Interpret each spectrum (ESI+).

{"title": 1, "precursor_mz": 383.3307, "charge": "1+", "mz": [81.070, 83.086, 91.926, 95.086, 97.065, 97.101, 107.086, 109.101, 119.085, 121.102, 135.117, 143.086, 145.102, 149.133, 157.101, 161.096, 163.112, 163.148, 175.111, 191.180, 247.242, 383.331], "intensity": [9, 2, 1, 11, 2, 1, 2, 5, 1, 2, 8, 1, 2, 2, 2, 7, 4, 7, 5, 1, 14, 100], "annotation": ["C6H9+", "C6H11+", "", "C7H11+", "C6H9O+", "C7H13+", "C8H11+", "C8H13+", "C9H11+", "C9H13+", "C10H15+", "C11H11+", "", "C11H17+", "C12H13+", "C11H13O+", "C11H15O+", "C12H19+", "C12H15O+", "C14H23+", "C18H31+", "C27H43O+ (precursor)"]}
Result: C27H43O+; most likely C27H42O as [M+H]+. No structure assigned. Class: Steroids and steroid derivatives. Retention 7.9 min.
Chance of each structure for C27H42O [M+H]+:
  3,5-cholestadien-7-one, CC(C)CCCC(C)C1CCC2C3C(=O)C=C4C=CCCC4(C)C3CCC12C 0.20
  CC(C)CCCC(C)C1CCC2C3=CC=C4CC(=O)CCC4(C)C3CCC21C 0.18
  none of these 0.62

{"title": 2, "precursor_mz": 584.5243, "charge": "1+", "mz": [81.070, 95.086, 107.868, 109.102, 121.101, 261.221, 262.253, 279.231, 297.242, 416.143], "intensity": [5, 5, 3, 5, 4, 18, 8, 100, 27, 4], "annotation": ["C6H9+", "C7H11+", "", "C8H13+", "", "C18H29O+", "C18H32N+", "C18H31O2+", "C18H33O3+", ""]}
Result: The ion is C35H70NO5+. Retention 7.7 min.

{"title": 3, "precursor_mz": 338.3410, "charge": "1+", "mz": [81.070, 83.086, 85.101, 93.070, 95.086, 97.065, 97.101, 100.076, 107.085, 109.101, 111.080, 111.117, 114.091, 121.101, 123.117, 128.107, 135.117, 149.133, 163.148, 303.304, 321.315, 338.341], "intensity": [17, 29, 8, 7, 22, 8, 31, 10, 10, 17, 11, 18, 14, 17, 9, 10, 17, 13, 10, 31, 34, 100], "annotation": ["C6H9+", "C6H11+", "C6H13+", "C7H9+", "C7H11+", "C6H9O+", "C7H13+", "C5H10NO+", "C8H11+", "C8H13+", "C7H11O+", "C8H15+", "C6H12NO+", "C9H13+", "C9H15+", "C7H14NO+", "C10H15+", "C11H17+", "C12H19+", "C22H39+ loss of H2O + NH3", "C22H41O+ loss of NH3", "C22H44NO+ (precursor)"]}
Result: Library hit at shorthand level: FA 22:1 amide | C22H43NO | [M+H]+. Belongs to fatty acid amide. Retention 7.3 min.

{"title": 4, "precursor_mz": 487.3331, "charge": "1+", "mz": [263.083, 319.145, 375.208, 431.271, 487.333], "intensity": [25, 44, 100, 33, 8], "annotation": ["C14H16O3P+", "C18H24O3P+", "C22H32O3P+", "C26H40O3P+ loss of C4H8", "C30H48O3P+ (precursor)"]}
Result: C30H48O3P+; most likely C30H47O3P as [M+H]+. No structure assigned. Class: Benzene and substituted derivatives. Retention 7.5 min.
Chance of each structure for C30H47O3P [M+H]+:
  CCP(=O)(Oc1ccc(C(C)(C)C)cc1C(C)(C)C)Oc1ccc(C(C)(C)C)cc1C(C)(C)C (in silico) 0.08
  bis(2,4-ditert-butyl-6-methylphenyl) hydrogen phosphite, Cc1cc(C(C)(C)C)cc(C(C)(C)C)c1OP(O)Oc1c(C)cc(C(C)(C)C)cc1C(C)(C)C 0.06
  bis(2,4-ditert-butylphenyl) ethyl phosphite, CCOP(Oc1ccc(C(C)(C)C)cc1C(C)(C)C)Oc1ccc(C(C)(C)C)cc1C(C)(C)C 0.04
  bis(2,6-ditert-butyl-4-methylphenyl) hydrogen phosphite, Cc1cc(C(C)(C)C)c(OP(O)Oc2c(C(C)(C)C)cc(C)cc2C(C)(C)C)c(C(C)(C)C)c1 0.04
  none of these 0.78

{"title": 5, "precursor_mz": 570.5089, "charge": "1+", "mz": [81.070, 95.085, 107.085, 109.101, 121.101, 123.117, 133.101, 135.117, 147.117, 161.132, 243.211, 261.221, 279.232, 297.242], "intensity": [10, 12, 4, 9, 5, 6, 3, 4, 4, 3, 8, 25, 100, 16], "annotation": ["C6H9+", "C7H11+", "", "C8H13+", "C9H13+", "C9H15+", "", "C10H15+", "C11H15+", "", "C18H27+", "C18H29O+", "C18H31O2+", "C18H33O3+"]}
Result: C34H68NO5+; most likely C34H64O5 as [M+NH4]+. No structure assigned. Class: Fatty Acyls. Retention 7.9 min.

{"title": 6, "precursor_mz": 484.4143, "charge": "1+", "mz": [81.070, 84.081, 93.070, 95.086, 96.081, 105.070, 107.086, 108.081, 109.101, 110.096, 119.085, 121.101, 123.117, 133.101, 135.117, 147.117, 149.132, 150.128, 152.144, 173.132, 408.362, 466.404], "intensity": [100, 40, 69, 57, 20, 34, 66, 20, 56, 21, 37, 46, 25, 36, 55, 27, 19, 19, 33, 20, 25, 94], "annotation": ["C6H9+", "C5H10N+", "C7H9+", "C7H11+", "C6H10N+", "C8H9+", "C8H11+", "C7H10N+", "C8H13+", "C7H12N+", "C9H11+", "C9H13+", "C9H15+", "C10H13+", "C10H15+", "C11H15+", "C11H17+", "C10H16N+", "C10H18N+", "C13H17+", "C29H46N+ loss of C3H8O2", "C32H52NO+ loss of H2O"]}
Result: The ion is C32H54NO2+. Retention 7.8 min.

{"title": 7, "precursor_mz": 580.5316, "charge": "1+", "mz": [81.070, 83.086, 95.085, 97.101, 109.101, 252.268, 264.268, 282.279, 532.507, 544.510, 562.520], "intensity": [4, 4, 4, 3, 3, 19, 100, 10, 3, 7, 12], "annotation": ["", "", "C7H11+", "", "", "C17H34N+", "C18H34N+", "C18H36NO+", "", "C36H66NO2+ loss of 2 H2O", "C36H68NO3+ loss of H2O"]}
Result: C36H70NO4+; most likely C36H69NO4 as [M+H]+. No structure assigned. Class: Fatty Acyls. Retention 7.7 min.

{"title": 8, "precursor_mz": 473.3173, "charge": "1+", "mz": [249.067, 305.129, 361.192, 417.255, 473.317], "intensity": [31, 48, 100, 36, 8], "annotation": ["C13H14O3P+", "C17H22O3P+", "C21H30O3P+", "C25H38O3P+ loss of C4H8", "C29H46O3P+ (precursor)"]}
Result: C29H46O3P+; most likely C29H45O3P as [M+H]+. No structure assigned. Class: Benzene and substituted derivatives. Retention 7.3 min.
Chance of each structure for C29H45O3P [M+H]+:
  CC(C)(C)c1ccc(OP(C)(=O)Oc2ccc(C(C)(C)C)cc2C(C)(C)C)c(C(C)(C)C)c1 0.25
  bis(2,4-ditert-butylphenyl) methyl phosphite, COP(Oc1ccc(C(C)(C)C)cc1C(C)(C)C)Oc1ccc(C(C)(C)C)cc1C(C)(C)C 0.14
  Cc1cc(C(C)(C)C)c(OP(O)Oc2ccc(C(C)(C)C)cc2C(C)(C)C)c(C(C)(C)C)c1 0.11
  none of these 0.50

{"title": 9, "precursor_mz": 596.5246, "charge": "1+", "mz": [81.070, 83.086, 93.070, 95.086, 97.101, 107.085, 109.101, 121.101, 123.117, 133.101, 135.117, 137.133, 139.112, 147.117, 149.133, 243.211, 261.221, 279.232, 282.279, 297.242, 310.311], "intensity": [14, 3, 3, 17, 3, 4, 8, 7, 9, 4, 5, 3, 3, 5, 4, 9, 25, 100, 5, 14, 5], "annotation": ["C6H9+", "", "", "C7H11+", "", "", "C8H13+", "C9H13+", "C9H15+", "", "C10H15+", "", "", "C11H15+", "", "C18H27+", "C18H29O+", "C18H31O2+", "C18H36NO+", "C18H33O3+", "C20H40NO+"]}
Result: C36H70NO5+; most likely C36H66O5 as [M+NH4]+. No structure assigned. Class: Fatty Acyls. Retention 8.0 min.
Chance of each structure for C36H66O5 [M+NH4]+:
  CCCCCCC(O)CC=CCCCCCCCC(=O)OC(CC=CCCCCCCCC(=O)O)CCCCCC 0.08
  CCCCCCC(O)CC=CCCCCCCCC(=O)OC(=O)CCCCCCCC=CCC(O)CCCCCC 0.03
  none of these 0.89

{"title": 10, "precursor_mz": 622.5401, "charge": "1+", "mz": [81.070, 95.086, 109.101, 123.117, 147.117, 161.132, 261.221, 279.231, 297.241], "intensity": [11, 12, 10, 6, 7, 5, 22, 100, 16], "annotation": ["C6H9+", "C7H11+", "C8H13+", "C9H15+", "C11H15+", "C12H17+", "C18H29O+", "C18H31O2+", "C18H33O3+"]}
Result: C38H72NO5+ fits the precursor and fragments; [M+NH4]+ of C38H68O5. Structure not assigned. Retention 7.7 min.

{"title": 11, "precursor_mz": 399.3253, "charge": "1+", "mz": [81.070, 83.086, 95.086, 109.101, 123.118, 133.102, 135.117, 149.133, 154.077, 173.096, 193.195, 199.073, 269.190, 276.981, 355.028, 363.306, 371.024, 381.315, 399.325], "intensity": [17, 4, 12, 14, 3, 3, 6, 4, 21, 46, 4, 4, 12, 11, 3, 5, 59, 100, 17], "annotation": ["C6H9+", "", "C7H11+", "C8H13+", "", "", "C10H15+", "", "C12H10+•", "C12H13O+", "", "", "C19H25O+", "", "", "C27H39+ loss of 2 H2O", "", "C27H41O+ loss of H2O", "C27H43O2+ (precursor)"]}
Result: The ion is C27H43O2+. Class: Steroids and steroid derivatives. Retention 7.3 min.
Chance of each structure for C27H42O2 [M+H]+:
  CC(C)CCCC(C)C1CCC2C3=C(CCC21C)C1(C)CCC(O)CC1=CC3=O 0.25
  CC(C)CCCC(C)C1CCC2C3C=CC4=CC(=O)C(O)CC4(C)C3CCC12C 0.11
  CC1=C(C=CC2=CCCC3(C)C2CCC3C(C)CCCC(C)C)CC(O)CC1=O 0.06
  CC(C)CCCC(C)C1CCC2C3=CC(=O)C4=CC(O)CCC4(C)C3CCC21C (in silico) 0.04
  none of these 0.54

{"title": 12, "precursor_mz": 536.5030, "charge": "1+", "mz": [82.065, 236.237, 250.253, 252.268, 262.253, 264.268, 280.264, 282.279, 500.482, 518.493], "intensity": [5, 11, 10, 4, 100, 40, 11, 4, 5, 10], "annotation": ["C5H8N+", "C16H30N+", "C17H32N+", "C17H34N+", "C18H32N+", "C18H34N+", "C18H34NO+", "C18H36NO+", "C34H62NO+ loss of 2 H2O", "C34H64NO2+ loss of H2O"]}
Result: Level 3: Cer 34:2;O2 | C34H65NO3 | [M+H]+. Retention 8.1 min.

{"title": 13, "precursor_mz": 459.3645, "charge": "1+", "mz": [79.054, 81.070, 83.086, 93.070, 95.085, 105.070, 107.085, 109.101, 115.057, 119.085, 121.101, 123.117, 133.101, 135.117, 137.132, 147.117, 149.132, 161.132, 163.148, 175.148, 177.164, 459.365], "intensity": [14, 100, 11, 40, 79, 15, 53, 82, 42, 22, 45, 39, 18, 49, 17, 23, 39, 15, 16, 12, 14, 32], "annotation": ["C6H7+", "C6H9+", "C6H11+", "C7H9+", "C7H11+", "C8H9+", "C8H11+", "C8H13+", "C6H11S+", "C9H11+", "C9H13+", "C9H15+", "C10H13+", "C10H15+", "C10H17+", "C11H15+", "C11H17+", "C12H17+", "C12H19+", "C13H19+", "C13H21+", "C30H51OS+ (precursor)"]}
Result: Level 4: C30H51OS+. Retention 7.5 min.

{"title": 14, "precursor_mz": 458.3988, "charge": "1+", "mz": [79.054, 81.070, 93.070, 95.086, 105.070, 107.085, 109.101, 119.085, 121.101, 123.117, 133.101, 135.117, 137.096, 145.101, 147.117, 149.133, 159.117, 161.133, 163.148, 175.147, 189.164, 201.164], "intensity": [12, 55, 31, 68, 23, 52, 100, 29, 43, 23, 28, 42, 22, 13, 37, 26, 21, 18, 14, 13, 13, 17], "annotation": ["C6H7+", "C6H9+", "C7H9+", "C7H11+", "C8H9+", "C8H11+", "C8H13+", "C9H11+", "C9H13+", "C9H15+", "C10H13+", "C10H15+", "C9H13O+", "C11H13+", "C11H15+", "C11H17+", "C12H15+", "C12H17+", "C12H19+", "C13H19+", "C14H21+", "C15H21+"]}
Result: C30H52NO2+; most likely C30H48O2 as [M+NH4]+. No structure assigned. Class: Prenol lipids. Retention 7.5 min.

{"title": 15, "precursor_mz": 583.5289, "charge": "1+", "mz": [81.070, 83.086, 85.101, 95.085, 97.101, 107.085, 109.101, 111.117, 121.101, 123.117, 125.096, 135.117, 139.112, 149.132, 153.127, 163.148, 167.143, 177.164, 247.242, 265.252, 283.263, 529.498], "intensity": [21, 20, 15, 23, 21, 10, 16, 10, 21, 9, 10, 27, 13, 21, 12, 15, 10, 13, 54, 100, 45, 14], "annotation": ["C6H9+", "C6H11+", "C6H13+", "C7H11+", "C7H13+", "C8H11+", "C8H13+", "C8H15+", "C9H13+", "C9H15+", "C8H13O+", "C10H15+", "C9H15O+", "C11H17+", "C10H17O+", "C12H19+", "C11H19O+", "C13H21+", "C18H31+", "C18H33O+", "C18H35O2+", "C36H65O2+ loss of 3 H2O"]}
Result: C36H71O5+; most likely C36H70O5 as [M+H]+. No structure assigned. Class: Fatty Acyls. Retention 8.2 min.
Chance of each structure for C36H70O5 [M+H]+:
  12-(12-hydroxyoctadecanoyloxy)octadecanoic acid, CCCCCCC(O)CCCCCCCCCCC(=O)OC(CCCCCC)CCCCCCCCCCC(=O)O 0.17
  12-(7-hydroxyoctadecanoyloxy)octadecanoic acid, CCCCCCCCCCCC(O)CCCCCC(=O)OC(CCCCCC)CCCCCCCCCCC(=O)O 0.05
  8-hydroxyoctadecanoyl 8-hydroxyoctadecanoate, CCCCCCCCCCC(O)CCCCCCC(=O)OC(=O)CCCCCCC(O)CCCCCCCCCC 0.03
  none of these 0.75

{"title": 16, "precursor_mz": 598.5398, "charge": "1+", "mz": [81.070, 83.086, 95.085, 97.101, 107.085, 109.101, 111.117, 121.101, 123.117, 125.132, 133.101, 135.117, 141.127, 147.117, 161.133, 175.148, 179.143, 245.226, 253.253, 263.237, 281.247, 299.258], "intensity": [17, 15, 13, 20, 5, 10, 10, 5, 12, 5, 6, 5, 22, 5, 6, 5, 5, 19, 10, 22, 14, 100], "annotation": ["C6H9+", "C6H11+", "C7H11+", "C7H13+", "C8H11+", "C8H13+", "C8H15+", "C9H13+", "C9H15+", "C9H17+", "C10H13+", "C10H15+", "C9H17O+", "C11H15+", "C12H17+", "C13H19+", "C12H19O+", "C18H29+", "C17H33O+", "C18H31O+", "C18H33O2+", "C18H35O3+"]}
Result: C36H72NO5+; most likely C36H68O5 as [M+NH4]+. No structure assigned. Retention 8.1 min.

{"title": 17, "precursor_mz": 498.3936, "charge": "1+", "mz": [79.054, 81.070, 91.054, 93.070, 95.085, 105.070, 107.085, 108.081, 109.101, 119.086, 121.101, 123.117, 131.085, 133.101, 135.117, 138.091, 145.102, 147.117, 149.132, 159.117, 480.383, 498.393], "intensity": [18, 61, 11, 49, 32, 25, 54, 12, 31, 23, 31, 14, 11, 18, 30, 15, 8, 30, 15, 11, 100, 53], "annotation": ["C6H7+", "C6H9+", "C7H7+", "C7H9+", "C7H11+", "C8H9+", "C8H11+", "", "C8H13+", "C9H11+", "C9H13+", "C9H15+", "C10H11+", "C10H13+", "C10H15+", "C8H12NO+", "C11H13+", "C11H15+", "C11H17+", "C12H15+", "C32H50NO2+ loss of H2O", "C32H52NO3+ (precursor)"]}
Result: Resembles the [M+H-2H2O]+ spectrum of Protopanaxatriol (CC(C)=CCCC(C)(O)C1CCC2(C)C1C(O)CC1C3(C)CCC(O)C(C)(C)C3C(O)CC12C, m/z 441.3727); the precursor differs by +C2H3NO. That gives C32H52NO3+. Treat the relationship as a lead only. Retention 7.8 min.

{"title": 18, "precursor_mz": 614.5345, "charge": "1+", "mz": [81.070, 95.085, 109.101, 121.101, 123.117, 135.117, 243.210, 261.221, 279.231, 297.242], "intensity": [8, 11, 7, 5, 5, 4, 6, 21, 100, 32], "annotation": ["C6H9+", "C7H11+", "C8H13+", "C9H13+", "C9H15+", "", "C18H27+", "C18H29O+", "C18H31O2+", "C18H33O3+"]}
Result: C36H72NO6+; most likely C36H68O6 as [M+NH4]+. No structure assigned. Retention 7.3 min.

{"title": 19, "precursor_mz": 568.4931, "charge": "1+", "mz": [81.070, 83.086, 93.070, 95.085, 97.101, 107.085, 109.101, 121.101, 123.117, 133.101, 135.117, 137.133, 147.117, 149.132, 151.112, 161.132, 243.211, 261.221, 279.231, 297.242], "intensity": [16, 3, 4, 20, 4, 6, 13, 9, 8, 4, 8, 4, 5, 4, 3, 5, 7, 29, 100, 15], "annotation": ["C6H9+", "", "C7H9+", "C7H11+", "C7H13+", "C8H11+", "C8H13+", "C9H13+", "C9H15+", "C10H13+", "C10H15+", "C10H17+", "C11H15+", "C11H17+", "", "C12H17+", "C18H27+", "C18H29O+", "C18H31O2+", "C18H33O3+"]}
Result: C34H66NO5+; most likely C34H62O5 as [M+NH4]+. No structure assigned. Retention 7.6 min.

{"title": 20, "precursor_mz": 540.4617, "charge": "1+", "mz": [81.070, 93.070, 95.085, 97.101, 107.085, 109.101, 121.101, 123.117, 133.101, 135.117, 147.117, 149.132, 161.133, 243.211, 261.221, 279.232, 297.242], "intensity": [13, 4, 16, 3, 5, 11, 9, 7, 3, 6, 4, 3, 5, 8, 27, 100, 13], "annotation": ["C6H9+", "C7H9+", "C7H11+", "", "C8H11+", "C8H13+", "C9H13+", "C9H15+", "", "C10H15+", "C11H15+", "", "C12H17+", "C18H27+", "C18H29O+", "C18H31O2+", "C18H33O3+"]}
Result: C32H62NO5+; most likely C32H58O5 as [M+NH4]+. No structure assigned. Retention 7.4 min.

{"title": 21, "precursor_mz": 556.4930, "charge": "1+", "mz": [81.070, 95.085, 107.085, 109.101, 121.101, 123.117, 133.101, 135.117, 147.117, 161.133, 243.210, 261.221, 279.231, 297.242], "intensity": [11, 15, 3, 12, 7, 8, 3, 5, 3, 4, 6, 28, 100, 16], "annotation": ["C6H9+", "C7H11+", "", "C8H13+", "C9H13+", "C9H15+", "", "C10H15+", "", "C12H17+", "C18H27+", "C18H29O+", "C18H31O2+", "C18H33O3+"]}
Result: C33H66NO5+; most likely C33H62O5 as [M+NH4]+. No structure assigned. Retention 7.7 min.

{"title": 22, "precursor_mz": 532.3906, "charge": "1+", "mz": [263.083, 319.146, 375.208, 431.271, 487.333], "intensity": [14, 37, 100, 53, 48], "annotation": ["C14H16O3P+", "C18H24O3P+", "C22H32O3P+", "C26H40O3P+", "C30H48O3P+ loss of C2H7N"]}
Result: The ion is C32H55NO3P+. Class: Benzene and substituted derivatives. Retention 7.4 min.

{"title": 23, "precursor_mz": 581.5137, "charge": "1+", "mz": [81.070, 83.086, 95.086, 97.101, 109.101, 111.117, 121.101, 123.117, 125.132, 133.101, 135.117, 147.117, 149.133, 161.133, 163.148, 165.128, 175.148, 179.143, 189.164, 245.226, 263.237, 265.253], "intensity": [51, 77, 57, 100, 46, 59, 30, 21, 24, 36, 39, 32, 32, 33, 29, 22, 31, 19, 20, 86, 90, 26], "annotation": ["C6H9+", "C6H11+", "C7H11+", "C7H13+", "C8H13+", "C8H15+", "C9H13+", "C9H15+", "C9H17+", "C10H13+", "C10H15+", "C11H15+", "C11H17+", "C12H17+", "C12H19+", "C11H17O+", "C13H19+", "C12H19O+", "C14H21+", "C18H29+", "C18H31O+", "C18H33O+"]}
Result: Best ion formula, uncertain: C36H69O5+. Retention 7.9 min.

{"title": 24, "precursor_mz": 100.1119, "charge": "1+", "mz": [82.065, 83.060, 83.086, 100.112], "intensity": [7, 3, 23, 100], "annotation": ["", "", "C6H11+ loss of NH3", "C6H14N+ (precursor)"]}
Result: The ion is C6H14N+. Retention 7.4 min.

{"title": 25, "precursor_mz": 594.5087, "charge": "1+", "mz": [81.070, 93.070, 95.085, 107.085, 109.101, 121.101, 123.117, 135.117, 137.132, 147.117, 149.132, 161.132, 243.211, 261.221, 279.231, 297.242], "intensity": [12, 4, 14, 3, 10, 7, 7, 5, 3, 4, 3, 4, 7, 24, 100, 15], "annotation": ["C6H9+", "", "C7H11+", "", "C8H13+", "C9H13+", "C9H15+", "C10H15+", "", "C11H15+", "", "", "C18H27+", "C18H29O+", "C18H31O2+", "C18H33O3+"]}
Result: Best ion formula, uncertain: C36H68NO5+. Retention 7.7 min.

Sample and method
Source: Homo sapiens
Instrument: Q Exactive
This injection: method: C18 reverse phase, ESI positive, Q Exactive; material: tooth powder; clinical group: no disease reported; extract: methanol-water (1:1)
Study: phase2 1000 teeth
